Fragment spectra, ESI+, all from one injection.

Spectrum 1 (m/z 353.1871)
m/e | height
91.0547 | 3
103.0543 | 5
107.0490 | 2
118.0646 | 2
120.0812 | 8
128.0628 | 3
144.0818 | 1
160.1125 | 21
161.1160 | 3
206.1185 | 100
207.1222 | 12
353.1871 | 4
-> Ion C21H25N2O3+, likely [M+H]+ of C21H24N2O3; structure open. RT = 10.5 min.
Possible structures for C21H24N2O3 [M+H]+ (probability): NC(Cc1ccccc1)C(=O)N1CCC(C(=O)O)(c2ccccc2)CC1 (in silico) (0.14); CC1(C)NC(Cc2ccccc2)C(=O)N1C(Cc1ccccc1)C(=O)O (0.04); not listed (0.82)
Fragment ions: m/z 103.0543 C8H7+; m/z 120.0812 C8H10N+; m/z 160.1125 C11H14N+; m/z 206.1185 C12H16NO2+; m/z 353.1871 C21H25N2O3+ precursor

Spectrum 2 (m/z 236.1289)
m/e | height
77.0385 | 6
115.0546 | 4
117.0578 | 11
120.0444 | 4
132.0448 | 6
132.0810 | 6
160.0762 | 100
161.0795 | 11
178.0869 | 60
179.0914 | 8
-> Ion C13H18NO3+, likely [M+H]+ of C13H17NO3; structure open. RT = 11.7 min.
Fragment ions: m/z 77.0385 C6H5+; m/z 115.0546 C9H7+; m/z 117.0578 C8H7N+•; m/z 120.0444 C7H6NO+; m/z 132.0448 C8H6NO+; m/z 132.0810 C9H10N+; m/z 160.0762 C10H10NO+ loss of C3H8O2; m/z 178.0869 C10H12NO2+ loss of C3H6O

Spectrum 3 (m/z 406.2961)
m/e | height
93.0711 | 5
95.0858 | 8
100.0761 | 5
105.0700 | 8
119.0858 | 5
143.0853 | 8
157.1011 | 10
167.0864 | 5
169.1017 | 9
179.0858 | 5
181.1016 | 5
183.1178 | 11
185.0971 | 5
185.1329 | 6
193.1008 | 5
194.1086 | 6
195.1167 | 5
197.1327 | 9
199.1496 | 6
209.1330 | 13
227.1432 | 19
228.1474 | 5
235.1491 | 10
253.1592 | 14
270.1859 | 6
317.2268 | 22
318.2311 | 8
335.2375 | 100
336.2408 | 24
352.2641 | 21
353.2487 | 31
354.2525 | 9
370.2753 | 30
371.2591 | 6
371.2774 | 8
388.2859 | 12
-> The ion is C24H40NO4+. RT = 11.4 min.
Fragment ions: m/z 93.0711 C7H9+; m/z 95.0858 C7H11+; m/z 100.0761 C5H10NO+; m/z 105.0700 C8H9+; m/z 119.0858 C9H11+; m/z 143.0853 C11H11+; m/z 157.1011 C12H13+; m/z 167.0864 C13H11+; m/z 169.1017 C13H13+; m/z 179.0858 C14H11+; m/z 181.1016 C14H13+; m/z 183.1178 C14H15+; m/z 185.0971 C13H13O+; m/z 185.1329 C14H17+; m/z 193.1008 C15H13+; m/z 195.1167 C15H15+; m/z 197.1327 C15H17+; m/z 199.1496 C15H19+; m/z 209.1330 C16H17+; m/z 317.2268 C24H29+ loss of H11NO4; m/z 335.2375 C24H31O+ loss of H9NO3; m/z 352.2641 C24H34NO+ loss of 3 H2O; m/z 353.2487 C24H33O2+ loss of 2 H2O + NH3; m/z 370.2753 C24H36NO2+ loss of 2 H2O; m/z 371.2591 C24H35O3+ loss of H2O + NH3; m/z 388.2859 C24H38NO3+ loss of H2O

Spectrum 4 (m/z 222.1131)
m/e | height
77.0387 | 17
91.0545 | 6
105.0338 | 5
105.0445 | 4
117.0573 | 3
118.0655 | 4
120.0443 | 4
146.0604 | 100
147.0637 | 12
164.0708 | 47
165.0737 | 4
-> Ion C12H16NO3+, likely [M+H]+ of C12H15NO3; structure open. RT = 10.6 min.
Possible structures for C12H15NO3 [M+H]+ (probability): CC(=O)CC(C)Nc1ccccc1C(=O)O (in silico) (0.22); not listed (0.78)
Fragment ions: m/z 77.0387 C6H5+; m/z 91.0545 C7H7+; m/z 105.0338 C7H5O+; m/z 118.0655 C8H8N+; m/z 120.0443 C7H6NO+; m/z 146.0604 C9H8NO+ loss of C3H8O2; m/z 164.0708 C9H10NO2+ loss of C3H6O

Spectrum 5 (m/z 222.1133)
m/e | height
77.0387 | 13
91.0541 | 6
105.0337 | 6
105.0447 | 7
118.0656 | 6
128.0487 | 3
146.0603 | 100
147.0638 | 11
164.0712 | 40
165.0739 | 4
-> Ion C12H16NO3+, likely [M+H]+ of C12H15NO3; structure open. Likely class: Benzene and substituted derivatives. RT = 10.6 min.
Possible structures for C12H15NO3 [M+H]+ (probability): CC(=O)CC(C)Nc1ccccc1C(=O)O (in silico) (0.22); not listed (0.78)
Fragment ions: m/z 77.0387 C6H5+; m/z 91.0541 C7H7+; m/z 105.0337 C7H5O+; m/z 118.0656 C8H8N+; m/z 146.0603 C9H8NO+ loss of C3H8O2; m/z 164.0712 C9H10NO2+ loss of C3H6O

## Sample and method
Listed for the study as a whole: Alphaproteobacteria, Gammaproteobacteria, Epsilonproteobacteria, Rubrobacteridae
Acquired on: maXis
Extract: acetone extract of biomass
Method: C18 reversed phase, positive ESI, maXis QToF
Material: bacterial cells
Study: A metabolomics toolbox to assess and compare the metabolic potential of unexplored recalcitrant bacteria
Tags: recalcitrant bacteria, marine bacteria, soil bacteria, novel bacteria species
